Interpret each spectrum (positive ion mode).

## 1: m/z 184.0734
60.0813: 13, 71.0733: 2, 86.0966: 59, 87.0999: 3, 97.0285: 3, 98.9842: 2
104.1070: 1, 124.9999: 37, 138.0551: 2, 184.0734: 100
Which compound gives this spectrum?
Putatively Phosphocholine (C5H15NO4P, [M]+): C[N+](C)(C)CCOP(=O)(O)O. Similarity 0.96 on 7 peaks. RT 0.3 min.
Assigned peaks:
- 184.0734 precursor
- 124.9999 C2H6O4P+ loss of C3H9N
- 104.1070 C5H14NO+ choline
- 98.9842 H4O4P+ loss of C5H11N
- 86.0966 C5H12N+ loss of H3PO4
- 60.0813 C3H10N+ protonated trimethylamine

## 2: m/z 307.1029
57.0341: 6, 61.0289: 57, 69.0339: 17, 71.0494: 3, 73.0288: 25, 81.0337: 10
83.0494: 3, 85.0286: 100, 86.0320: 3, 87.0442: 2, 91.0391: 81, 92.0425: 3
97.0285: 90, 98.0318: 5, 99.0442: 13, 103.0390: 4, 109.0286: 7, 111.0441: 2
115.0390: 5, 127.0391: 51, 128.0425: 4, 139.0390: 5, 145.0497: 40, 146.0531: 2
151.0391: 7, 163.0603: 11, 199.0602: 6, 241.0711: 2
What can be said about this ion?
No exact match. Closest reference: Melibiose, OCC1OC(OCC2OC(O)C(O)C(O)C2O)C(O)C(O)C1O ([M+H-H2O]+ 325.1129), shifted by -18.0106 (-H2O). That gives C12H19O9+. The formula is firmer than the structure. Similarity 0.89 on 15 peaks. RT 0.3 min.
Assigned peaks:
- 163.0603 C6H11O5+
- 145.0497 C6H9O4+
- 127.0391 C6H7O3+
- 115.0390 C5H7O3+
- 109.0286 C6H5O2+
- 103.0390 C4H7O3+
- 99.0442 C5H7O2+
- 97.0285 C5H5O2+
- 91.0391 C3H7O3+
- 87.0442 C4H7O2+
- 85.0286 C4H5O2+
- 81.0337 C5H5O+
- 73.0288 C3H5O2+
- 71.0494 C4H7O+
- 69.0339 C4H5O+
- 61.0289 C2H5O2+
- 57.0341 C3H5O+

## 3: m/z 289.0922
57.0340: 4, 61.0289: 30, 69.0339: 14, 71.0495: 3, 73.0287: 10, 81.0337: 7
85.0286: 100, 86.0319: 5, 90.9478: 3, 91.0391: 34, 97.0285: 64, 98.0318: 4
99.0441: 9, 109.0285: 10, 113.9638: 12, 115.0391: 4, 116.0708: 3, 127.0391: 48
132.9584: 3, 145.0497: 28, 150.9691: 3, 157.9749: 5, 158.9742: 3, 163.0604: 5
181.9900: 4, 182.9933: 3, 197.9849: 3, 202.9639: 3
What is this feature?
Composition C12H17O8+; not identified further. RT 0.3 min.
Assigned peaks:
- 163.0604 C6H11O5+
- 145.0497 C6H9O4+
- 127.0391 C6H7O3+
- 109.0285 C6H5O2+
- 99.0441 C5H7O2+
- 97.0285 C5H5O2+
- 91.0391 C3H7O3+
- 85.0286 C4H5O2+
- 81.0337 C5H5O+
- 73.0287 C3H5O2+
- 69.0339 C4H5O+
- 61.0289 C2H5O2+
- 57.0340 C3H5O+

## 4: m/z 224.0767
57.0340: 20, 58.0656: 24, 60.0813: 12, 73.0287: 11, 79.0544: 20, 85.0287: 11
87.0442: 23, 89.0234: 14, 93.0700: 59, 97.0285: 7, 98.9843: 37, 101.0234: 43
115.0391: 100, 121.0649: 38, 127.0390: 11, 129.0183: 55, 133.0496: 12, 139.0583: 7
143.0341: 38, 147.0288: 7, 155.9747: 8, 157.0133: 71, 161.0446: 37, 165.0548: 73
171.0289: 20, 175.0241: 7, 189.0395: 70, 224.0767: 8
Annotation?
Composition C7H14NO7+; not identified further. RT 0.3 min.
Assigned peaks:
- 224.0767 precursor
- 189.0395 C7H9O6+ loss of H2O + NH3
- 175.0241 C6H7O6+ loss of CH7NO
- 171.0289 C7H7O5+ loss of 2 H2O + NH3
- 161.0446 C6H9O5+ loss of CH5NO2
- 157.0133 C6H5O5+ loss of CH9NO2
- 147.0288 C5H7O5+ loss of C2H7NO2
- 143.0341 C6H7O4+ loss of CH7NO3
- 133.0496 C5H9O4+ loss of C2H5NO3
- 129.0183 C5H5O4+ loss of C2H9NO3
- 127.0390 C6H7O3+ loss of CH7NO4
- 115.0391 C5H7O3+
- 101.0234 C4H5O3+
- 97.0285 C5H5O2+
- 89.0234 C3H5O3+
- 87.0442 C4H7O2+
- 85.0287 C4H5O2+
- 79.0544 C6H7+
- 73.0287 C3H5O2+
- 57.0340 C3H5O+

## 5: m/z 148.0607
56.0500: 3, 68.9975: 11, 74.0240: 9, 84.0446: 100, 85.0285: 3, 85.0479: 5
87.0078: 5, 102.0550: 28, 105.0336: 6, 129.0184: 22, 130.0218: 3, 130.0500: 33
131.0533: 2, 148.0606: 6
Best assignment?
[M+H]+, C5H9NO4, NC(CCC(=O)O)C(=O)O, glutamic acid [level 2]. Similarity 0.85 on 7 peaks. RT 0.3 min.
Assigned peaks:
- 148.0606 precursor
- 130.0500 C5H8NO3+ loss of H2O
- 102.0550 C4H8NO2+ loss of CH2O2
- 85.0285 C4H5O2+ loss of CH5NO2
- 84.0446 C4H6NO+ loss of CH2O2 + H2O
- 56.0500 C3H6N+ loss of C2H4O4

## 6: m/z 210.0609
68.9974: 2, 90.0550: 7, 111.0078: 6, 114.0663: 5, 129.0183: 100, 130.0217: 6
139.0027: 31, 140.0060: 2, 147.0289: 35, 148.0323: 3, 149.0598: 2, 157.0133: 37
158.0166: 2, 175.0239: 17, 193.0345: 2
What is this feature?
Composition C6H12NO7+; not identified further. Class: Carboxylic acids and derivatives. RT 0.3 min.
Assigned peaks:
- 175.0239 C6H7O6+ loss of H2O + NH3
- 157.0133 C6H5O5+ loss of 2 H2O + NH3
- 147.0289 C5H7O5+ loss of CH5NO2
- 129.0183 C5H5O4+ loss of CH7NO3
- 111.0078 C5H3O3+ loss of CH9NO4

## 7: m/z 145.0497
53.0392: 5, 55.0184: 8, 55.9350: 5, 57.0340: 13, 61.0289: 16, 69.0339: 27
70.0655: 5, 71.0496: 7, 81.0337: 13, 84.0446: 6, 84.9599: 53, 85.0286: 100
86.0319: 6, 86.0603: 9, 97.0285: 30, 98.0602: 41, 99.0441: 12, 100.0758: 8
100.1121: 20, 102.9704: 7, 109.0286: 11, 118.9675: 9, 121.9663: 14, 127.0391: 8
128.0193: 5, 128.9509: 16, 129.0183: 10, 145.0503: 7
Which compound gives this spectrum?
Composition C6H9O4+; not identified further. RT 0.4 min.
Assigned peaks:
- 145.0503 precursor
- 129.0183 C5H5O4+ loss of CH4
- 127.0391 C6H7O3+ loss of H2O
- 109.0286 C6H5O2+ loss of 2 H2O
- 99.0441 C5H7O2+ loss of CH2O2
- 97.0285 C5H5O2+ loss of CH4O2
- 85.0286 C4H5O2+ loss of C2H4O2
- 81.0337 C5H5O+ loss of CH2O2 + H2O
- 71.0496 C4H7O+ loss of C2H2O3
- 69.0339 C4H5O+ loss of C2H4O3
- 61.0289 C2H5O2+ loss of C4H4O2
- 57.0340 C3H5O+ loss of C3H4O3
- 55.0184 C3H3O+ loss of C3H6O3
- 53.0392 C4H5+ loss of C2H4O4

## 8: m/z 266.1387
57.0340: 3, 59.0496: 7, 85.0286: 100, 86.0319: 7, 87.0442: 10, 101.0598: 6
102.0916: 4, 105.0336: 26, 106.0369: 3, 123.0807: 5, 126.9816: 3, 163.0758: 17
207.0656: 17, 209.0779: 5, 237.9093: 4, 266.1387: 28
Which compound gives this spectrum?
Composition C14H20NO4+; not identified further. RT 1.4 min.
Assigned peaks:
- 266.1387 precursor
- 207.0656 C11H11O4+ loss of C3H9N
- 163.0758 C10H11O2+
- 123.0807 C8H11O+
- 105.0336 C7H5O+
- 101.0598 C5H9O2+
- 87.0442 C4H7O2+
- 85.0286 C4H5O2+
- 59.0496 C3H7O+

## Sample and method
Organism or sample type: Mus musculus
Acquired on: Q Exactive
Study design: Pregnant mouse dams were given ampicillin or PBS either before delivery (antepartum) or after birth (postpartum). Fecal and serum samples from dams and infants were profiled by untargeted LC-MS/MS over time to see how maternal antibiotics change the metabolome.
Method: C18 positive mode DDA Q Exactive
Data set: Maternal Infant Mouse Antibiotics
